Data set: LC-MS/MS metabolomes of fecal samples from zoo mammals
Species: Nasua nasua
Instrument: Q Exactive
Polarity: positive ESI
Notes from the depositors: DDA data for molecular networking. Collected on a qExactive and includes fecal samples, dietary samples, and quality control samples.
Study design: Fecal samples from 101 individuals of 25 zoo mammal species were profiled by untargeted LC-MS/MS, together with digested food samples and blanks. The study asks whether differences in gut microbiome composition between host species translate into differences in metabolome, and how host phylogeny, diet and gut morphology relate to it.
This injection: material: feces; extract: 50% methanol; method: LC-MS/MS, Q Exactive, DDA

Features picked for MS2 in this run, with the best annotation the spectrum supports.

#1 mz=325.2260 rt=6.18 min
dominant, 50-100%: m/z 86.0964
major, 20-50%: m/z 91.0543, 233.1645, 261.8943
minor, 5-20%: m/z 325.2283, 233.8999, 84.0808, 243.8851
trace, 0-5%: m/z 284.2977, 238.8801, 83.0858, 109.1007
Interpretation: The ion is C21H29N2O+. Class: Carboxylic acids and derivatives. Estimated probability 1.00.

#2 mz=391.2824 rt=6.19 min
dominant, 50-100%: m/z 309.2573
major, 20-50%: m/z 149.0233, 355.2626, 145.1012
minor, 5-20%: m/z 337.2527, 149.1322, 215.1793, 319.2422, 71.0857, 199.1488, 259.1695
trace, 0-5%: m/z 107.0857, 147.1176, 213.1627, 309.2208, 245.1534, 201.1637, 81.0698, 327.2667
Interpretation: C24H38O4, [M+H]+: 12-Ketolithocholic acid or an isomer (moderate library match). CC(CCC(=O)O)C1CCC2C3CCC4CC(O)CCC4(C)C3CC(=O)C12C. Belongs to Lipids and lipid-like molecules / Steroids and steroid derivatives.

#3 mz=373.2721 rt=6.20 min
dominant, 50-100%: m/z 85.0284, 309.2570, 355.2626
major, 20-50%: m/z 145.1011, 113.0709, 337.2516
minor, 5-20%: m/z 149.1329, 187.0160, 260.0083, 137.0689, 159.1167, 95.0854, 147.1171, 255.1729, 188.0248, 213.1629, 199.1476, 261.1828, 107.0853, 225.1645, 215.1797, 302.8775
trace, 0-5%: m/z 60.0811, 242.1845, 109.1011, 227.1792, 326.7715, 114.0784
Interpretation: The ion is C24H37O3+. Class: Steroids and steroid derivatives. Estimated probability 1.00.

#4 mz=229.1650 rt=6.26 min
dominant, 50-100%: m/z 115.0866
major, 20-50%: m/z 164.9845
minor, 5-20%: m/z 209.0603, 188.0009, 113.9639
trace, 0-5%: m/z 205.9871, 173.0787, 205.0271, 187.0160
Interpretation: The ion is C10H21N4O2+. Estimated probability 0.99.

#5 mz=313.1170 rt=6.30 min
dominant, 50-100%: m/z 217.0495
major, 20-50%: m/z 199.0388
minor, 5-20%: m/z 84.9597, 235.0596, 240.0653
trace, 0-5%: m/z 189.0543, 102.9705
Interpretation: Ion C17H17N2O4+; neutral C17H16N2O4, RDBE 11; structure open.

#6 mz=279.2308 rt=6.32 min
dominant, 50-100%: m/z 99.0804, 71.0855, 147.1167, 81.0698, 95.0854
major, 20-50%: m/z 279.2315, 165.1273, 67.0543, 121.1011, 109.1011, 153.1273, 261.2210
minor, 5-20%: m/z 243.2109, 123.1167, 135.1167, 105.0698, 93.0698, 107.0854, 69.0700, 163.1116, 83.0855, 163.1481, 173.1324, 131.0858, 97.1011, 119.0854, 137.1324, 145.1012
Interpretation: The ion is C18H31O2+. Estimated probability 1.00.

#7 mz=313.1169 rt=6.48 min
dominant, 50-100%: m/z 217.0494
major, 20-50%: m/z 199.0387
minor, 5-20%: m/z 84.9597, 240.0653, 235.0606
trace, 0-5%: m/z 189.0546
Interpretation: Level 4: C17H16N2O4 | [M+H]+.

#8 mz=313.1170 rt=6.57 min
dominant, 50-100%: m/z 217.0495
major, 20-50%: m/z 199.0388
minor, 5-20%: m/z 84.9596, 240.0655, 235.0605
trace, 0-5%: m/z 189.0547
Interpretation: Formula only (level 4): C17H16N2O4, [M+H]+.

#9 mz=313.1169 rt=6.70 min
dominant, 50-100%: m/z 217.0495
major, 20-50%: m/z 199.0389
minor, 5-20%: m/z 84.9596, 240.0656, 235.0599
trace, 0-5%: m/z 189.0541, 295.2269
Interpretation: Ion C17H17N2O4+; neutral C17H16N2O4, RDBE 11; structure open.

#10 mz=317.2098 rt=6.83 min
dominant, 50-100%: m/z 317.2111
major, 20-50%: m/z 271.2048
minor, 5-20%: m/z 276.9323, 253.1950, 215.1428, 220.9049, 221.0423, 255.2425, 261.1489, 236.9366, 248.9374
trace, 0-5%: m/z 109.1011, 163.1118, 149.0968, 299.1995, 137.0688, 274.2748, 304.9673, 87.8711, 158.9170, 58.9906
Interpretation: The ion is C20H29O3+. Estimated probability 1.00.

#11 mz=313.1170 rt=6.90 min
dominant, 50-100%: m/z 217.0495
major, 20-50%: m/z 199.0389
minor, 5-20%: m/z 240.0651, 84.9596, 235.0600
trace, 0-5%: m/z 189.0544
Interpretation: Best formula C17H16N2O4 as [M+H]+; not identified further.

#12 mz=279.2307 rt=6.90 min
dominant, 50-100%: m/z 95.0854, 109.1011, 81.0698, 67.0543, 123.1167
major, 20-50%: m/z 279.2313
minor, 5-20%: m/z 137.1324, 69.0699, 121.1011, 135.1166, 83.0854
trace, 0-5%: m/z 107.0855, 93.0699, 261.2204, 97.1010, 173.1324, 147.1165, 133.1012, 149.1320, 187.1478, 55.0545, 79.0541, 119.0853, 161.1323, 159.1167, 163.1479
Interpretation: The ion is C18H31O2+. Class: Fatty Acyls. Estimated probability 1.00.

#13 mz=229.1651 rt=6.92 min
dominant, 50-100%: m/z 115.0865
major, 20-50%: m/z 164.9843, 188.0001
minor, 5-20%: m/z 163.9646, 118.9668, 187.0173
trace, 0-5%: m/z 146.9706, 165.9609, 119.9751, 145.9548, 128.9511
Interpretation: The ion is C10H21N4O2+. Estimated probability 0.99.

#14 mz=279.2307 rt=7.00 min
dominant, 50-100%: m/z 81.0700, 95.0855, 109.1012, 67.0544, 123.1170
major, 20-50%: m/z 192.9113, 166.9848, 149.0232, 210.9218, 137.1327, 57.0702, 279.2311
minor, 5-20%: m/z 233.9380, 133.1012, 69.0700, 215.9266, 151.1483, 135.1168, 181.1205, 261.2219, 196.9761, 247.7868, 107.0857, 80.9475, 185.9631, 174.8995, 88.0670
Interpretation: The ion is C18H31O2+. Class: Fatty Acyls. Estimated probability 1.00.

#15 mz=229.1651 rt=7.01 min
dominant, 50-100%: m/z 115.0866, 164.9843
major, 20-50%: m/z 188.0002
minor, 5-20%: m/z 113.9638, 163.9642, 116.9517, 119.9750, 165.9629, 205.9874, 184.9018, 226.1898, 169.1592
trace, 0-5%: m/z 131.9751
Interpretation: The ion is C10H21N4O2+. Estimated probability 0.99.

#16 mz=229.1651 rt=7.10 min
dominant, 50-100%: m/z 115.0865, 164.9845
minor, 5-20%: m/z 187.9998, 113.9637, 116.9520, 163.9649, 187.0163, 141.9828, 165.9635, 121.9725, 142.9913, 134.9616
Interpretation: The ion is C10H21N4O2+. Estimated probability 0.99.

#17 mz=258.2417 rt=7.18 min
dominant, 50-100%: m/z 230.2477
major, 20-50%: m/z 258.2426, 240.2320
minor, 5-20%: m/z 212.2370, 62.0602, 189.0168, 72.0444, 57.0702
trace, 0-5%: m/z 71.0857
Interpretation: Ion C15H32NO2+, likely [M+H]+ of C15H31NO2; structure open. Class: Carboxylic acids and derivatives. Estimated probability 0.93.
Chance of each structure for C15H31NO2 [M+H]+: 0.20 CCCCCCCCCCCCN(C=O)CCO (in silico); 0.80 other

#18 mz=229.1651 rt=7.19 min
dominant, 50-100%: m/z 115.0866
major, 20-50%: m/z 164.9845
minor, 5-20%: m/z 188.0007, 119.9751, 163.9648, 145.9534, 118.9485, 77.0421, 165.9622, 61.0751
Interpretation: The ion is C10H21N4O2+. Estimated probability 0.99.

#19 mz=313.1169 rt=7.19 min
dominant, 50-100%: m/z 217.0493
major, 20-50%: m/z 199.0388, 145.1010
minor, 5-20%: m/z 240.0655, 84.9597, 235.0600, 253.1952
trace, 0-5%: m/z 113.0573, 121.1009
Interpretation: C17H17N2O4+ fits the precursor and fragments; [M+H]+ of C17H16N2O4. Structure not assigned.

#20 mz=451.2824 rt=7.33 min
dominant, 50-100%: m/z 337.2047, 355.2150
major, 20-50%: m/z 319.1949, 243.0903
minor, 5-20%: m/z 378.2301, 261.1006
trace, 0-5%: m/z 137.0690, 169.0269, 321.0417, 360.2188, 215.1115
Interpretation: Not annotated.
